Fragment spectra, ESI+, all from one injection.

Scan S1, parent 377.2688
81.070: 19% (C6H9+), 85.065: 13% (C5H9O+), 93.070: 25% (C7H9+), 95.086: 19% (C7H11+), 99.044: 33% (C5H7O2+), 105.070: 15% (C8H9+), 107.085: 36% (C8H11+), 109.065: 18%, 109.101: 23% (C8H13+), 119.085: 19% (C9H11+), 121.101: 21%, 123.080: 24%, 125.096: 100%, 127.112: 31%, 133.101: 23%, 135.080: 16%, 137.096: 13% (C9H13O+), 145.101: 17% (C11H13+), 147.117: 24% (C11H15+), 149.096: 18% (C10H13O+), 153.091: 12% (C9H13O2+), 155.107: 17% (C9H15O2+), 159.117: 16% (C12H15+), 163.111: 15% (C11H15O+), 165.128: 12% (C11H17O+), 173.132: 13% (C13H17+), 189.127: 16% (C13H17O+ (C10H20O3 lost)), 359.258: 18%
ID: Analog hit: Grindelic acid | CC1=CCC2C(C)(C)CCCC2(C)C12CCC(C)(CC(=O)O)O2 | [M+H]+ | delta +56.0262 | +C3H4O. Likely C23H36O4, observed as [M+H]+. The formula is firmer than the structure. Eluted at 4.1 min.

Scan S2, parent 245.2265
81.070: 13% (C6H9+ (C12H20 lost)), 91.054: 6% (C7H7+ (C11H22 lost)), 93.070: 6% (C7H9+ (C11H20 lost)), 95.086: 12% (C7H11+ (C11H18 lost)), 97.101: 8% (C7H13+ (C11H16 lost)), 105.070: 11% (C8H9+ (C10H20 lost)), 107.085: 13% (C8H11+ (C10H18 lost)), 109.101: 13% (C8H13+ (C10H16 lost)), 119.086: 16% (C9H11+ (C9H18 lost)), 121.101: 17%, 123.117: 11% (C9H15+ (C9H14 lost)), 125.096: 4%, 133.101: 18%, 135.117: 14% (C10H15+ (C8H14 lost)), 137.133: 6% (C10H17+ (C8H12 lost)), 147.117: 18% (C11H15+ (C7H14 lost)), 149.132: 15% (C11H17+ (C7H12 lost)), 161.132: 17% (C12H17+ (C6H12 lost)), 163.148: 21% (C12H19+ (C6H10 lost)), 175.148: 20% (C13H19+ (C5H10 lost)), 189.113: 6%, 189.163: 17% (C14H21+ (C4H8 lost)), 203.180: 13% (C15H23+ (C3H6 lost)), 245.226: 100% (precursor)
ID: Composition C18H29+; not identified further. (p = 1.00). Eluted at 7.4 min.

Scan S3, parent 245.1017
75.044: 16% (C3H7O2+ (C8H10O4 lost)), 79.054: 8% (C6H7+ (C5H10O6 lost)), 87.044: 6% (C4H7O2+ (C7H10O4 lost)), 107.049: 16% (C7H7O+ (C4H10O5 lost)), 111.044: 45% (C6H7O2+ (C5H10O4 lost)), 113.023: 6% (C5H5O3+ (C6H12O3 lost)), 120.966: 7%, 125.060: 41% (C7H9O2+ (C4H8O4 lost)), 135.044: 8% (C8H7O2+ (C3H10O4 lost)), 141.054: 6% (C7H9O3+ (C4H8O3 lost)), 152.047: 22% (C8H8O3+•), 153.055: 100% (C8H9O3+ (C3H8O3 lost)), 155.034: 29% (C7H7O4+ (C4H10O2 lost)), 157.049: 10% (C7H9O4+ (C4H8O2 lost)), 163.038: 5% (C9H7O3+ (C2H10O3 lost)), 167.070: 7% (C9H11O3+ (C2H6O3 lost)), 169.049: 20% (C8H9O4+ (C3H8O2 lost)), 170.058: 12% (C8H10O4+•), 173.012: 6%, 181.049: 9% (C9H9O4+ (C2H8O2 lost)), 181.097: 14%, 183.029: 18% (C8H7O5+ (C3H10O lost)), 191.022: 6%, 195.065: 6% (C10H11O4+ (CH6O2 lost)), 209.101: 5%, 213.075: 13% (C10H13O5+ (CH4O lost)), 217.037: 6%, 245.101: 13% (precursor)
ID: C11H17O6+; most likely C11H16O6 as [M+H]+. No structure assigned. (p = 0.91). Eluted at 0.5 min.

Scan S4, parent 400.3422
81.070: 23% (C6H9+), 85.065: 43% (C5H9O+), 109.065: 23% (C7H9O+), 127.075: 100% (C7H11O2+)
ID: Composition C23H46NO4+; not identified further. (p = 0.99). Eluted at 8.1 min.

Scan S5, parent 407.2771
81.070: 20% (C6H9+), 83.049: 5% (C5H7O+), 91.054: 6% (C7H7+), 93.070: 9% (C7H9+), 95.085: 15% (C7H11+), 97.101: 4% (C7H13+), 99.080: 5% (C6H11O+), 105.070: 6% (C8H9+), 109.065: 9% (C7H9O+), 109.101: 11% (C8H13+), 111.080: 5% (C7H11O+), 111.116: 5% (C8H15+), 119.086: 13% (C9H11+), 121.101: 10%, 129.919: 5%, 133.101: 7%, 135.117: 7% (C10H15+), 145.100: 6% (C11H13+), 149.023: 100% (C8H5O3+), 167.033: 7% (C8H7O4+), 173.133: 5% (C13H17+), 254.860: 4%, 371.297: 8%, 383.372: 5%, 407.277: 25% (precursor)
ID: C24H39O5+; most likely C24H38O5 as [M+H]+. No structure assigned. (p = 0.92). Eluted at 6.9 min.

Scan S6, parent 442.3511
79.055: 8% (C6H7+), 81.070: 34% (C6H9+), 83.086: 18% (C6H11+), 93.070: 9% (C7H9+), 95.086: 31% (C7H11+), 97.065: 95% (C6H9O+), 97.101: 14% (C7H13+), 107.085: 10% (C8H11+), 109.101: 20% (C8H13+), 111.080: 5% (C7H11O+), 113.060: 7% (C6H9O2+), 115.076: 12% (C6H11O2+), 117.009: 5%, 121.101: 26%, 123.117: 8% (C9H15+), 125.060: 100% (C7H9O2+), 125.097: 6%, 135.117: 20% (C10H15+), 139.111: 7% (C9H15O+), 143.070: 62% (C7H11O3+), 149.132: 14% (C11H17+), 163.148: 8% (C12H19+), 247.242: 17% (C18H31+ (C7H17NO5 lost)), 265.252: 47% (C18H33O+ (C7H15NO4 lost)), 318.815: 6%, 335.864: 5%, 371.295: 6% (C25H39O2+ (H9NO3 lost)), 389.302: 6%
ID: C25H48NO5+; most likely C25H44O5 as [M+NH4]+. No structure assigned. (p = 0.99). Eluted at 7.8 min.

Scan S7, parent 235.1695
79.054: 3% (C6H7+ (C9H16O2 lost)), 81.070: 9% (C6H9+ (C9H14O2 lost)), 83.086: 2% (C6H11+ (C9H12O2 lost)), 91.054: 4% (C7H7+ (C8H16O2 lost)), 93.070: 4% (C7H9+ (C8H14O2 lost)), 95.085: 11% (C7H11+ (C8H12O2 lost)), 105.070: 5% (C8H9+ (C7H14O2 lost)), 107.085: 6% (C8H11+ (C7H12O2 lost)), 109.028: 3% (C6H5O2+ (C9H18 lost)), 109.101: 6% (C8H13+ (C7H10O2 lost)), 119.085: 5% (C9H11+ (C6H12O2 lost)), 121.101: 5%, 123.044: 4% (C7H7O2+ (C8H16 lost)), 123.117: 3% (C9H15+ (C6H8O2 lost)), 133.101: 6%, 135.116: 5% (C10H15+ (C5H8O2 lost)), 137.096: 2% (C9H13O+ (C6H10O lost)), 137.132: 2% (C10H17+ (C5H6O2 lost)), 147.117: 5% (C11H15+ (C4H8O2 lost)), 149.132: 2% (C11H17+ (C4H6O2 lost)), 157.101: 2% (C12H13+ (C3H10O2 lost)), 161.132: 4% (C12H17+ (C3H6O2 lost)), 175.148: 3% (C13H19+ (C2H4O2 lost)), 179.107: 32% (C11H15O2+ (C4H8 lost)), 189.043: 3%, 191.179: 3% (C14H23+ (CO2 lost)), 217.194: 8%, 235.169: 100% (precursor)
ID: C15H23O2+; most likely C15H22O2 as [M+H]+. No structure assigned. (p = 0.93). Eluted at 5.9 min.
Structure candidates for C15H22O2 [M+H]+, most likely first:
0.21 3,5-Ditert-butyl-4-hydroxybenzaldehyde, CC(C)(C)c1cc(C=O)cc(C(C)(C)C)c1O
0.13 3,5-Di-tert-butylsalicylaldehyde, CC(C)(C)c1cc(C=O)c(O)c(C(C)(C)C)c1
0.04 3,5-Di-tert-butylbenzoic acid, CC(C)(C)c1cc(C(=O)O)cc(C(C)(C)C)c1
0.62 other

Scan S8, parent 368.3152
81.070: 11% (C6H9+), 83.085: 9% (C6H11+), 95.086: 13% (C7H11+), 109.101: 16% (C8H13+), 118.051: 9%, 133.101: 12%, 142.159: 13% (C9H20N+), 154.122: 10% (C9H16NO+), 263.237: 15% (C18H31O+ (C4H11NO2 lost)), 280.263: 35% (C18H34NO+ (C4H8O2 lost)), 322.274: 9% (C20H36NO2+ (C2H6O lost)), 326.305: 100% (C20H40NO2+ (C2H2O lost)), 368.315: 58% (precursor)
ID: Tentative composition C22H42NO3+. (p = 0.81). Eluted at 7.9 min.

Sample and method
Study organism: Homo sapiens
Acquired on: Q Exactive
Extract: ethanol
Setting: house
Material: surface swab
Data set: Homechem LCMS data
Accession: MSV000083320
